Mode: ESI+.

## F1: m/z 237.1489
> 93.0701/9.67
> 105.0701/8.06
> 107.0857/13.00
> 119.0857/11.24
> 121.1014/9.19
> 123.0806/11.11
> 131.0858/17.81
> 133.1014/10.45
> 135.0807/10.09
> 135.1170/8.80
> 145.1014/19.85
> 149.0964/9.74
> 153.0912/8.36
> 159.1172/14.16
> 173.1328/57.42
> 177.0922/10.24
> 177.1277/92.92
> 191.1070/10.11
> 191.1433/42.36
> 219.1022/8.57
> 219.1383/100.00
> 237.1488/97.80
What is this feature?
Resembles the [M+H]+ spectrum of parthenolide (C=C1C(=O)OC2C1CCC(C)=CCCC1(C)OC21, m/z 249.1485); the precursor differs by -C. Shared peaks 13, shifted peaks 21. Formula C14H20O3, [M+H]+. Treat the relationship as a lead only. Retention 6.0 min.
Peaks: 237.1488: C14H21O3+ (precursor); 219.1383: C14H19O2+ loss of H2O; 191.1433: C13H19O+ loss of CH2O2; 191.1070: C12H15O2+ loss of C2H6O; 177.1277: C12H17O+ loss of C2H4O2; 177.0922: C11H13O2+ loss of C3H8O; 173.1328: C13H17+ loss of CH2O2 + H2O; 159.1172: C12H15+ loss of C2H6O3; 149.0964: C10H13O+ loss of C4H8O2; 145.1014: C11H13+ loss of C3H8O3; 135.1170: C10H15+; 135.0807: C9H11O+; 133.1014: C10H13+; 131.0858: C10H11+; 123.0806: C8H11O+; 121.1014: C9H13+; 119.0857: C9H11+; 107.0857: C8H11+; 105.0701: C8H9+; 93.0701: C7H9+

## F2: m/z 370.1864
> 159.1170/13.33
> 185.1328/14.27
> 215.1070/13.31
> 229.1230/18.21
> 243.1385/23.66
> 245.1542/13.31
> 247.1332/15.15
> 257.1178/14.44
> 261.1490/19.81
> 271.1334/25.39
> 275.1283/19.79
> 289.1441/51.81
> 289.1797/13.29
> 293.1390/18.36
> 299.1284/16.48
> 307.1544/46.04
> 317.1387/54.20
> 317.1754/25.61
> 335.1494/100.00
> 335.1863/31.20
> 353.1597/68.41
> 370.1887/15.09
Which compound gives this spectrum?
Likely formula C18H24O7 ([M+NH4]+, ion C18H28NO7+). Retention 6.0 min.
Peaks: 370.1887: C18H28NO7+ (precursor); 353.1597: C18H25O7+ loss of NH3; 335.1494: C18H23O6+ loss of H2O + NH3; 317.1387: C18H21O5+ loss of 2 H2O + NH3; 307.1544: C17H23O5+ loss of CH5NO2; 299.1284: C18H19O4+ loss of H9NO3; 293.1390: C16H21O5+ loss of C2H7NO2; 289.1441: C17H21O4+ loss of CH7NO3; 275.1283: C16H19O4+ loss of C2H9NO3; 271.1334: C17H19O3+ loss of CH9NO4; 261.1490: C16H21O3+; 257.1178: C16H17O3+; 247.1332: C15H19O3+; 245.1542: C16H21O2+; 243.1385: C16H19O2+; 229.1230: C15H17O2+; 185.1328: C14H17+; 159.1170: C12H15+

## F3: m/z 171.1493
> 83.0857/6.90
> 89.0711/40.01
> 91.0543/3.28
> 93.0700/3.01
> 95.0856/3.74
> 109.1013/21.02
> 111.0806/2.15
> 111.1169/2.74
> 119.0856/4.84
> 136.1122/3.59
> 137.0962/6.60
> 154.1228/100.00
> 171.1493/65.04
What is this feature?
Likely formula C9H18N2O ([M+H]+, ion C9H19N2O+). Retention 5.9 min.
Peaks: 171.1493: C9H19N2O+ (precursor); 154.1228: C9H16NO+ loss of NH3; 109.1013: C8H13+ loss of CH6N2O; 89.0711: C3H9N2O+ loss of C6H10; 83.0857: C6H11+ loss of C3H8N2O
Ranked candidates for C9H18N2O [M+H]+: 2-[1-(aminomethyl)cyclohexyl]acetamide, NCC1(CC(N)=O)CCCCC1: 0.18; 7-(3-aminopropyl)azepan-2-one, NCCCC1CCCCC(=O)N1: 0.03; none of these: 0.79

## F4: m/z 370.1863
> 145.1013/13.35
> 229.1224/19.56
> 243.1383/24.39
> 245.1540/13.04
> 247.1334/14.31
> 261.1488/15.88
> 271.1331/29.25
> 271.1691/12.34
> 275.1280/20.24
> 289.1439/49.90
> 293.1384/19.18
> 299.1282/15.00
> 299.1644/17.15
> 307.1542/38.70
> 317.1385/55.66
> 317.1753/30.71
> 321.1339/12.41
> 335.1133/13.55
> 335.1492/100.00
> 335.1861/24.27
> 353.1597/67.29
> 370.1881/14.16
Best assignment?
Likely formula C18H24O7 ([M+NH4]+, ion C18H28NO7+). Retention 5.9 min.
Peaks: 370.1881: C18H28NO7+ (precursor); 353.1597: C18H25O7+ loss of NH3; 335.1492: C18H23O6+ loss of H2O + NH3; 321.1339: C17H21O6+ loss of CH7NO; 317.1385: C18H21O5+ loss of 2 H2O + NH3; 307.1542: C17H23O5+ loss of CH5NO2; 299.1282: C18H19O4+ loss of H9NO3; 293.1384: C16H21O5+ loss of C2H7NO2; 289.1439: C17H21O4+ loss of CH7NO3; 275.1280: C16H19O4+ loss of C2H9NO3; 271.1331: C17H19O3+ loss of CH9NO4; 261.1488: C16H21O3+; 247.1334: C15H19O3+; 245.1540: C16H21O2+; 243.1383: C16H19O2+; 229.1224: C15H17O2+; 145.1013: C11H13+

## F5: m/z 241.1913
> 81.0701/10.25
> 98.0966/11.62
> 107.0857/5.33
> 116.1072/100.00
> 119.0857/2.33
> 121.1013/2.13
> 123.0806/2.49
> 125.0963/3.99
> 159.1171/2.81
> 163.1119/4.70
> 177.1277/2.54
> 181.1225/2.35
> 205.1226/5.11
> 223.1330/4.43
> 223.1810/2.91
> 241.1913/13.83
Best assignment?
Ion formula C13H25N2O2+; adduct and structure open. Retention 5.7 min.
Peaks: 241.1913: C13H25N2O2+ (precursor); 163.1119: C11H15O+ loss of C2H10N2O; 116.1072: C6H14NO+; 107.0857: C8H11+; 98.0966: C6H12N+; 81.0701: C6H9+

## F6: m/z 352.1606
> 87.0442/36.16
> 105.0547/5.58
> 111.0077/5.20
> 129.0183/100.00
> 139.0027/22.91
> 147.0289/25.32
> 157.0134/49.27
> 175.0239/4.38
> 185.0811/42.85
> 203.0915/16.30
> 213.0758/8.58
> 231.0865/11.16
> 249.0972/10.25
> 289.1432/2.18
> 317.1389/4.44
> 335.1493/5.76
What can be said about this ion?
Likely formula C14H22O9 ([M+NH4]+, ion C14H26NO9+). Class: Carboxylic acids and derivatives. Retention 5.9 min.
Peaks: 249.0972: C10H17O7+; 231.0865: C10H15O6+; 203.0915: C9H15O5+; 185.0811: C9H13O4+; 175.0239: C6H7O6+; 157.0134: C6H5O5+; 147.0289: C5H7O5+; 129.0183: C5H5O4+; 111.0077: C5H3O3+; 105.0547: C4H9O3+; 87.0442: C4H7O2+

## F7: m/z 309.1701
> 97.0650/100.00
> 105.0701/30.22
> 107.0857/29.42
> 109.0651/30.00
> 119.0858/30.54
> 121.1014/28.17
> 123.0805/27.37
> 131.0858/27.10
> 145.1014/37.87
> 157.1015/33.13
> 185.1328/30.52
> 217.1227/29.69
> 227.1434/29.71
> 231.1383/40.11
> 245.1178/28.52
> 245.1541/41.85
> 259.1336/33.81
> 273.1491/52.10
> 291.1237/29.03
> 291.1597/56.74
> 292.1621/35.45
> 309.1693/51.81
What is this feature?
Ion formula C17H25O5+; adduct and structure open. Retention 6.1 min.
Peaks: 309.1693: C17H25O5+ (precursor); 291.1597: C17H23O4+ loss of H2O; 273.1491: C17H21O3+ loss of 2 H2O; 259.1336: C16H19O3+ loss of CH6O2; 245.1541: C16H21O2+ loss of CH2O2 + H2O; 245.1178: C15H17O3+ loss of C2H8O2; 231.1383: C15H19O2+ loss of C2H6O3; 227.1434: C16H19O+ loss of CH6O4; 217.1227: C14H17O2+ loss of C3H8O3; 185.1328: C14H17+; 157.1015: C12H13+; 145.1014: C11H13+; 131.0858: C10H11+; 123.0805: C8H11O+; 121.1014: C9H13+; 119.0858: C9H11+; 109.0651: C7H9O+; 107.0857: C8H11+; 105.0701: C8H9+; 97.0650: C6H9O+

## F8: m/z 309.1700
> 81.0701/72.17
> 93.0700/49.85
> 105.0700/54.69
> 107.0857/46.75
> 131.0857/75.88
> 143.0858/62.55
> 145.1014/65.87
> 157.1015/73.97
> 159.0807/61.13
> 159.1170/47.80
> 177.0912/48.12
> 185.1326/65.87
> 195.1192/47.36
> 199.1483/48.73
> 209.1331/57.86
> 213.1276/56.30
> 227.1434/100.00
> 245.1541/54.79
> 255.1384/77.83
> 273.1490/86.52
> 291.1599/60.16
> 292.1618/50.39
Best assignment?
Ion formula C17H25O5+; adduct and structure open. Retention 5.8 min.
Peaks: 291.1599: C17H23O4+ loss of H2O; 273.1490: C17H21O3+ loss of 2 H2O; 255.1384: C17H19O2+ loss of 3 H2O; 245.1541: C16H21O2+ loss of CH2O2 + H2O; 227.1434: C16H19O+ loss of CH6O4; 213.1276: C15H17O+ loss of C2H8O4; 209.1331: C16H17+; 199.1483: C15H19+; 185.1326: C14H17+; 177.0912: C11H13O2+; 159.1170: C12H15+; 159.0807: C11H11O+; 157.1015: C12H13+; 145.1014: C11H13+; 143.0858: C11H11+; 131.0857: C10H11+; 107.0857: C8H11+; 105.0700: C8H9+; 93.0700: C7H9+; 81.0701: C6H9+

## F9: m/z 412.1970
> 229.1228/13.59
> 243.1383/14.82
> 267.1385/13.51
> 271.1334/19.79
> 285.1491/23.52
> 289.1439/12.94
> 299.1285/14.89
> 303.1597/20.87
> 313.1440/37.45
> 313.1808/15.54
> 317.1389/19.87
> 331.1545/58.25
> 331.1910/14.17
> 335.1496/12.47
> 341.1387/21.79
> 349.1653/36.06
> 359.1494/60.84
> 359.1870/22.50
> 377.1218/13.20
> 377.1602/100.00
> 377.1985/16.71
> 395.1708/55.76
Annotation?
Likely formula C20H26O8 ([M+NH4]+, ion C20H30NO8+). Retention 5.8 min.
Peaks: 395.1708: C20H27O8+ loss of NH3; 377.1602: C20H25O7+ loss of H2O + NH3; 359.1494: C20H23O6+ loss of 2 H2O + NH3; 349.1653: C19H25O6+ loss of CH5NO2; 341.1387: C20H21O5+ loss of H9NO3; 335.1496: C18H23O6+ loss of C2H7NO2; 331.1545: C19H23O5+ loss of CH7NO3; 317.1389: C18H21O5+ loss of C2H9NO3; 313.1440: C19H21O4+ loss of CH9NO4; 303.1597: C18H23O4+; 299.1285: C18H19O4+; 289.1439: C17H21O4+; 285.1491: C18H21O3+; 271.1334: C17H19O3+; 267.1385: C18H19O2+; 243.1383: C16H19O2+; 229.1228: C15H17O2+

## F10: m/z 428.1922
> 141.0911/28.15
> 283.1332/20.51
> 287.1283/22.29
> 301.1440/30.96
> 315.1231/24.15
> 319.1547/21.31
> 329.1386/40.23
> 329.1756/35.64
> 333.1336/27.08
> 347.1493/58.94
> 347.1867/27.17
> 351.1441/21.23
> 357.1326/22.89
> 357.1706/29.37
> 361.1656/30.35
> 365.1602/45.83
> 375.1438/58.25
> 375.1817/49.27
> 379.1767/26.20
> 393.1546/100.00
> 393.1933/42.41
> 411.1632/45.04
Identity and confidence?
Likely formula C20H26O9 ([M+NH4]+, ion C20H30NO9+). Retention 5.8 min.
Peaks: 393.1546: C20H25O8+ loss of H2O + NH3; 375.1438: C20H23O7+ loss of 2 H2O + NH3; 365.1602: C19H25O7+ loss of CH5NO2; 351.1441: C18H23O7+ loss of C2H7NO2; 347.1493: C19H23O6+ loss of CH7NO3; 333.1336: C18H21O6+ loss of C2H9NO3; 329.1386: C19H21O5+ loss of CH9NO4; 319.1547: C18H23O5+; 315.1231: C18H19O5+; 301.1440: C18H21O4+; 287.1283: C17H19O4+; 283.1332: C18H19O3+; 141.0911: C8H13O2+

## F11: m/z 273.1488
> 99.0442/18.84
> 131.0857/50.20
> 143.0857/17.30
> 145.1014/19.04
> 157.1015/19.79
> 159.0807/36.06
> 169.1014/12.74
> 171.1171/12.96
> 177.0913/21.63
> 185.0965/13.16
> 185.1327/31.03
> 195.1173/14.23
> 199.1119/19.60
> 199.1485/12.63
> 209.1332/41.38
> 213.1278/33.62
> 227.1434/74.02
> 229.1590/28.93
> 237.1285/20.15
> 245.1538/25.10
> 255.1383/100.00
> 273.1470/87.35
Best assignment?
No confident match or formula. Retention 5.8 min.

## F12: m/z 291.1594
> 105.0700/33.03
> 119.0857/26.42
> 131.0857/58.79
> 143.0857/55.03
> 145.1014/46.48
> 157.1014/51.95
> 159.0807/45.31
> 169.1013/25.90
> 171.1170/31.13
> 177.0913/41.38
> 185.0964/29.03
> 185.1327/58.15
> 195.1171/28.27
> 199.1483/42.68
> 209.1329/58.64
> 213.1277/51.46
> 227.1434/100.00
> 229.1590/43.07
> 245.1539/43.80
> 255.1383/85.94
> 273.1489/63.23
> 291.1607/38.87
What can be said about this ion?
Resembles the [M+H]+ spectrum of Burrodin (C=C1C(=O)OC2CC(C)C3C(O)CC(=O)C3(C)CC12, m/z 265.1434); the precursor differs by +C2H2. 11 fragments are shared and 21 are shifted. Formula C17H22O4, [M+H]+. The link is tentative. May be an in-source fragment of F8. Retention 5.8 min.
Peaks: 291.1607: C17H23O4+ (precursor); 273.1489: C17H21O3+ loss of H2O; 255.1383: C17H19O2+ loss of 2 H2O; 245.1539: C16H21O2+ loss of CH2O2; 227.1434: C16H19O+ loss of CH2O2 + H2O; 213.1277: C15H17O+ loss of C2H6O3; 209.1329: C16H17+ loss of CH6O4; 199.1483: C15H19+ loss of C2H4O4; 185.1327: C14H17+; 185.0964: C13H13O+; 177.0913: C11H13O2+; 171.1170: C13H15+; 169.1013: C13H13+; 159.0807: C11H11O+; 157.1014: C12H13+; 145.1014: C11H13+; 143.0857: C11H11+; 131.0857: C10H11+; 119.0857: C9H11+; 105.0700: C8H9+

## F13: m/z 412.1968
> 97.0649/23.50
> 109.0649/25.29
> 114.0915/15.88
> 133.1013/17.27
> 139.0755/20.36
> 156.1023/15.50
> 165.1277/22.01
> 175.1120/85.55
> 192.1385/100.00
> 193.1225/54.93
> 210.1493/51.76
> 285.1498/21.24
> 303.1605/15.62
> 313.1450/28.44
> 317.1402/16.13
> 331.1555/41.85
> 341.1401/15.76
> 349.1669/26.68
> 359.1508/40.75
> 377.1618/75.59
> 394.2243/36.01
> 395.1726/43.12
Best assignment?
Ion formula C20H30NO8+; adduct and structure open. Retention 5.7 min.
Peaks: 303.1605: C18H23O4+; 285.1498: C18H21O3+; 210.1493: C12H20NO2+; 193.1225: C12H17O2+; 192.1385: C12H18NO+; 175.1120: C12H15O+; 165.1277: C11H17O+; 156.1023: C8H14NO2+; 139.0755: C8H11O2+; 133.1013: C10H13+; 109.0649: C7H9O+; 97.0649: C6H9O+

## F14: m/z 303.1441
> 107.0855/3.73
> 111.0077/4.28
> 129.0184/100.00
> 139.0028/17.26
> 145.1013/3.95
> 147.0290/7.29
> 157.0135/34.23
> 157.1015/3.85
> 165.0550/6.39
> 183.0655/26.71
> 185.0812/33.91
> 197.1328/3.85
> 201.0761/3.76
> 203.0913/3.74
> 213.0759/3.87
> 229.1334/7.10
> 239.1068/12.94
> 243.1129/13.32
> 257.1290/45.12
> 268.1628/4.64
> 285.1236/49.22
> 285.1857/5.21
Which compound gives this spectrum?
Ion formula C14H23O7+; adduct and structure open. Class: Carboxylic acids and derivatives. Retention 6.0 min.
Peaks: 185.0812: C9H13O4+; 183.0655: C9H11O4+; 165.0550: C9H9O3+; 157.0135: C6H5O5+; 147.0290: C5H7O5+; 129.0184: C5H5O4+; 111.0077: C5H3O3+

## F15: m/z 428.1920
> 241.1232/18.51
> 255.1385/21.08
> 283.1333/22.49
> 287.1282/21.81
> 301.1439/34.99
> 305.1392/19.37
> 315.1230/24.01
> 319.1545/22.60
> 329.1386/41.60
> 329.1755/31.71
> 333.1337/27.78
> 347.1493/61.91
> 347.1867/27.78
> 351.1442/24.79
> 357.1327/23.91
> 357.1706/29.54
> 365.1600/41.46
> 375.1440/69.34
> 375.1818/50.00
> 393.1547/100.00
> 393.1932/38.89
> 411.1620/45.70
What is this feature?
Likely formula C20H26O9 ([M+NH4]+, ion C20H30NO9+). Retention 5.7 min.
Peaks: 393.1547: C20H25O8+ loss of H2O + NH3; 375.1440: C20H23O7+ loss of 2 H2O + NH3; 365.1600: C19H25O7+ loss of CH5NO2; 357.1327: C20H21O6+ loss of H9NO3; 351.1442: C18H23O7+ loss of C2H7NO2; 347.1493: C19H23O6+ loss of CH7NO3; 333.1337: C18H21O6+ loss of C2H9NO3; 329.1386: C19H21O5+ loss of CH9NO4; 319.1545: C18H23O5+; 315.1230: C18H19O5+; 305.1392: C17H21O5+; 301.1439: C18H21O4+; 287.1282: C17H19O4+; 283.1333: C18H19O3+; 255.1385: C17H19O2+

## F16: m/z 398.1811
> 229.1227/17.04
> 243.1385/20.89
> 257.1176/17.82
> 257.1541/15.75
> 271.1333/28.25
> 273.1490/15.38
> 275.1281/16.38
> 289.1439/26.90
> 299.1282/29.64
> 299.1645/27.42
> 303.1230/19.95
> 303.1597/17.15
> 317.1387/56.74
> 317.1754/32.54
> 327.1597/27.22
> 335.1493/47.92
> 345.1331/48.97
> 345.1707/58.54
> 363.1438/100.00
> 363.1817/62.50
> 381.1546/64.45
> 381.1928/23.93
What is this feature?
Likely formula C19H24O8 ([M+NH4]+, ion C19H28NO8+). Retention 5.7 min.
Peaks: 381.1546: C19H25O8+ loss of NH3; 363.1438: C19H23O7+ loss of H2O + NH3; 345.1331: C19H21O6+ loss of 2 H2O + NH3; 335.1493: C18H23O6+ loss of CH5NO2; 317.1387: C18H21O5+ loss of CH7NO3; 303.1597: C18H23O4+ loss of CH5NO4; 303.1230: C17H19O5+ loss of C2H9NO3; 299.1282: C18H19O4+ loss of CH9NO4; 289.1439: C17H21O4+; 275.1281: C16H19O4+; 273.1490: C17H21O3+; 271.1333: C17H19O3+; 257.1541: C17H21O2+; 257.1176: C16H17O3+; 243.1385: C16H19O2+; 229.1227: C15H17O2+

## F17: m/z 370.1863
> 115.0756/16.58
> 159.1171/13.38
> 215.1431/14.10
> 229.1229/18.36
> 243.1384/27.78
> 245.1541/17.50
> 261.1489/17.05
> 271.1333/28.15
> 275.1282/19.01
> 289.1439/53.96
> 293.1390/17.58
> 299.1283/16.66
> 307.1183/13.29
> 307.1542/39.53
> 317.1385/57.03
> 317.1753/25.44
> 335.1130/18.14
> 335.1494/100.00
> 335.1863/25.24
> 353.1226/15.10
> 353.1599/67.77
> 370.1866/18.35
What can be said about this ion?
Likely formula C18H24O7 ([M+NH4]+, ion C18H28NO7+). Retention 5.7 min.
Peaks: 370.1866: C18H28NO7+ (precursor); 353.1599: C18H25O7+ loss of NH3; 335.1494: C18H23O6+ loss of H2O + NH3; 317.1385: C18H21O5+ loss of 2 H2O + NH3; 307.1542: C17H23O5+ loss of CH5NO2; 307.1183: C16H19O6+ loss of C2H9NO; 299.1283: C18H19O4+ loss of H9NO3; 293.1390: C16H21O5+ loss of C2H7NO2; 289.1439: C17H21O4+ loss of CH7NO3; 275.1282: C16H19O4+ loss of C2H9NO3; 271.1333: C17H19O3+ loss of CH9NO4; 261.1489: C16H21O3+; 245.1541: C16H21O2+; 243.1384: C16H19O2+; 229.1229: C15H17O2+; 215.1431: C15H19O+; 159.1171: C12H15+; 115.0756: C6H11O2+

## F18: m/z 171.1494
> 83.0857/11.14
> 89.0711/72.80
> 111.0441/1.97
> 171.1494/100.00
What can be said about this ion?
Likely formula C9H18N2O ([M+H]+, ion C9H19N2O+). Retention 5.8 min.
Peaks: 171.1494: C9H19N2O+ (precursor); 89.0711: C3H9N2O+ loss of C6H10; 83.0857: C6H11+ loss of C3H8N2O
Ranked candidates for C9H18N2O [M+H]+: 2-amino-N-cyclohexylpropanamide, CC(N)C(=O)NC1CCCCC1: 0.08; 2-(methylamino)-N-(1-methylcyclopentyl)acetamide, CNCC(=O)NC1(C)CCCC1: 0.04; 1-Cyclohexyl-3-ethylurea, CCNC(=O)NC1CCCCC1: 0.04; none of these: 0.84

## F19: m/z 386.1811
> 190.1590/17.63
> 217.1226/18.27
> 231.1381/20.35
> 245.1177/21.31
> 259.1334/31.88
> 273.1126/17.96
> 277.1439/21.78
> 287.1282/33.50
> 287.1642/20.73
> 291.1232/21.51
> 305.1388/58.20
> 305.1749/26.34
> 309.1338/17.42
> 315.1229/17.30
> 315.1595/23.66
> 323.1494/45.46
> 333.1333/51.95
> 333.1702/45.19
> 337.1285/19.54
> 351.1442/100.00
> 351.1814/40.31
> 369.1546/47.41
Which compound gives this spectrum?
Likely formula C18H24O8 ([M+NH4]+, ion C18H28NO8+). Retention 5.8 min.
Peaks: 369.1546: C18H25O8+ loss of NH3; 351.1442: C18H23O7+ loss of H2O + NH3; 337.1285: C17H21O7+ loss of CH7NO; 333.1333: C18H21O6+ loss of 2 H2O + NH3; 323.1494: C17H23O6+ loss of CH5NO2; 315.1229: C18H19O5+ loss of H9NO3; 309.1338: C16H21O6+ loss of C2H7NO2; 305.1388: C17H21O5+ loss of CH7NO3; 291.1232: C16H19O5+ loss of C2H9NO3; 287.1282: C17H19O4+ loss of CH9NO4; 277.1439: C16H21O4+; 273.1126: C16H17O4+; 259.1334: C16H19O3+; 245.1177: C15H17O3+; 231.1381: C15H19O2+; 217.1226: C14H17O2+; 190.1590: C13H20N+

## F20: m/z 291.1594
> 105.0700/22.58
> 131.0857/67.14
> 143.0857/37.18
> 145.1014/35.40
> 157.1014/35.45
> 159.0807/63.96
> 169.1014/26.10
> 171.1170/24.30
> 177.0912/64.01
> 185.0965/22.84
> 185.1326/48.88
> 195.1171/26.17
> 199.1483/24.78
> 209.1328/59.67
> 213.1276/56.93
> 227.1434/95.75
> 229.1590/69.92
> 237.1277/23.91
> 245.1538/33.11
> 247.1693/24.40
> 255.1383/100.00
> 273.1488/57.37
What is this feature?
Ion formula C17H23O4+; adduct and structure open. Retention 5.7 min.
Peaks: 273.1488: C17H21O3+ loss of H2O; 255.1383: C17H19O2+ loss of 2 H2O; 247.1693: C16H23O2+ loss of CO2; 245.1538: C16H21O2+ loss of CH2O2; 237.1277: C17H17O+ loss of 3 H2O; 229.1590: C16H21O+ loss of CH2O3; 227.1434: C16H19O+ loss of CH2O2 + H2O; 213.1276: C15H17O+ loss of C2H6O3; 209.1328: C16H17+ loss of CH6O4; 199.1483: C15H19+ loss of C2H4O4; 195.1171: C15H15+ loss of C2H8O4; 185.1326: C14H17+; 185.0965: C13H13O+; 177.0912: C11H13O2+; 171.1170: C13H15+; 169.1014: C13H13+; 159.0807: C11H11O+; 157.1014: C12H13+; 145.1014: C11H13+; 143.0857: C11H11+; 131.0857: C10H11+; 105.0700: C8H9+

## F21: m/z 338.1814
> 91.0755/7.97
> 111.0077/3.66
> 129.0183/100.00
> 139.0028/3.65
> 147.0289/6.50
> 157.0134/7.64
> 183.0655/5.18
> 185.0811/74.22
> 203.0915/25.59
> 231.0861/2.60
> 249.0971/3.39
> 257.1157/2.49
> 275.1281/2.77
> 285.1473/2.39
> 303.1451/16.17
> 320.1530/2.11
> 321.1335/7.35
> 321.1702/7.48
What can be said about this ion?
Likely formula C14H24O8 ([M+NH4]+, ion C14H28NO8+). Class: Carboxylic acids and derivatives. Retention 5.9 min.
Peaks: 303.1451: C14H23O7+ loss of H2O + NH3; 203.0915: C9H15O5+; 185.0811: C9H13O4+; 183.0655: C9H11O4+; 157.0134: C6H5O5+; 147.0289: C5H7O5+; 129.0183: C5H5O4+; 91.0755: C4H11O2+

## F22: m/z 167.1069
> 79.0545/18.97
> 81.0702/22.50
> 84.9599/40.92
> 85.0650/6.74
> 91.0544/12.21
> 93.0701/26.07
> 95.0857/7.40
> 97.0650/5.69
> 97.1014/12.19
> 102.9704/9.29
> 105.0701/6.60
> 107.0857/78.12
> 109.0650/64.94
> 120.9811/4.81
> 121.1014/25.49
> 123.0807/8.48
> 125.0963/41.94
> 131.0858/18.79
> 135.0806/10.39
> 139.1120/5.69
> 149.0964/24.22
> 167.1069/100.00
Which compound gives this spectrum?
Ion formula C10H15O2+; adduct and structure open. Retention 6.1 min.
Peaks: 167.1069: C10H15O2+ (precursor); 149.0964: C10H13O+ loss of H2O; 139.1120: C9H15O+ loss of CO; 135.0806: C9H11O+ loss of CH4O; 131.0858: C10H11+ loss of 2 H2O; 125.0963: C8H13O+ loss of C2H2O; 123.0807: C8H11O+ loss of C2H4O; 121.1014: C9H13+ loss of CH2O2; 109.0650: C7H9O+ loss of C3H6O; 107.0857: C8H11+ loss of C2H4O2; 105.0701: C8H9+ loss of C2H6O2; 97.1014: C7H13+ loss of C3H2O2; 97.0650: C6H9O+ loss of C4H6O; 95.0857: C7H11+ loss of C3H4O2; 93.0701: C7H9+ loss of C3H6O2; 91.0544: C7H7+ loss of C3H8O2; 85.0650: C5H9O+ loss of C5H6O; 81.0702: C6H9+ loss of C4H6O2; 79.0545: C6H7+ loss of C4H8O2

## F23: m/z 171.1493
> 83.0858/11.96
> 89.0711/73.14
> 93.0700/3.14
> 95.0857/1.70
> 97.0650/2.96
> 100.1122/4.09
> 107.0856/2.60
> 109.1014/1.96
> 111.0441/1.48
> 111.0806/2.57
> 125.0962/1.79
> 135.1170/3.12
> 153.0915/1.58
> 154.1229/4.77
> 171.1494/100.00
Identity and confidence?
Likely formula C9H18N2O ([M+H]+, ion C9H19N2O+). Retention 6.0 min.
Peaks: 171.1494: C9H19N2O+ (precursor); 154.1229: C9H16NO+ loss of NH3; 100.1122: C6H14N+ loss of C3H5NO; 97.0650: C6H9O+ loss of C3H10N2; 93.0700: C7H9+ loss of C2H10N2O; 89.0711: C3H9N2O+ loss of C6H10; 83.0858: C6H11+ loss of C3H8N2O
Ranked candidates for C9H18N2O [M+H]+: 2-amino-N-cyclohexylpropanamide, CC(N)C(=O)NC1CCCCC1: 0.09; 3-amino-N-cyclohexylpropanamide, NCCC(=O)NC1CCCCC1: 0.05; 3-(cyclohexylamino)propanamide, NC(=O)CCNC1CCCCC1: 0.04; none of these: 0.82

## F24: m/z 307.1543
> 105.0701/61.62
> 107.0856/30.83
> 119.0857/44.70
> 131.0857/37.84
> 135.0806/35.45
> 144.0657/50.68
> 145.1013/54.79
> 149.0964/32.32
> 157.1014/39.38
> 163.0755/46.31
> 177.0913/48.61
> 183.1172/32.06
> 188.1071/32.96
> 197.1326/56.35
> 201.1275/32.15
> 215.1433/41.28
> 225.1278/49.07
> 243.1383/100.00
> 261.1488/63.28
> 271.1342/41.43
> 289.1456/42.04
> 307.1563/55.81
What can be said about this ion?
No annotation. Retention 5.7 min.

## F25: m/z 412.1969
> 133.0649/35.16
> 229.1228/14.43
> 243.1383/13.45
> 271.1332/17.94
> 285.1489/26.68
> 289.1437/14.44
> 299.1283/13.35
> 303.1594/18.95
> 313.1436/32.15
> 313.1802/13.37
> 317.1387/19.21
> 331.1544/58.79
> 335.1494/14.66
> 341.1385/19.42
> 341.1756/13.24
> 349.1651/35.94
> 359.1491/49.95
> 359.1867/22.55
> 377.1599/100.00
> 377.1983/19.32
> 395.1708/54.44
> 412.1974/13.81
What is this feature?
Likely formula C20H26O8 ([M+NH4]+, ion C20H30NO8+). Retention 6.0 min.
Peaks: 412.1974: C20H30NO8+ (precursor); 395.1708: C20H27O8+ loss of NH3; 377.1599: C20H25O7+ loss of H2O + NH3; 359.1491: C20H23O6+ loss of 2 H2O + NH3; 349.1651: C19H25O6+ loss of CH5NO2; 341.1385: C20H21O5+ loss of H9NO3; 335.1494: C18H23O6+ loss of C2H7NO2; 331.1544: C19H23O5+ loss of CH7NO3; 317.1387: C18H21O5+ loss of C2H9NO3; 313.1436: C19H21O4+ loss of CH9NO4; 303.1594: C18H23O4+; 299.1283: C18H19O4+; 289.1437: C17H21O4+; 285.1489: C18H21O3+; 271.1332: C17H19O3+; 243.1383: C16H19O2+; 229.1228: C15H17O2+; 133.0649: C9H9O+

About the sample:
Source given for the study: environmental samples
MS platform: Q Exactive
Study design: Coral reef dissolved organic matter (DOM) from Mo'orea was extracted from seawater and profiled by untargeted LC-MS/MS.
Method: Q Exactive LC-MS/MS, PPL extract
Setting: coral reef, Mo'orea
Material: seawater DOM (PPL extract)
Study: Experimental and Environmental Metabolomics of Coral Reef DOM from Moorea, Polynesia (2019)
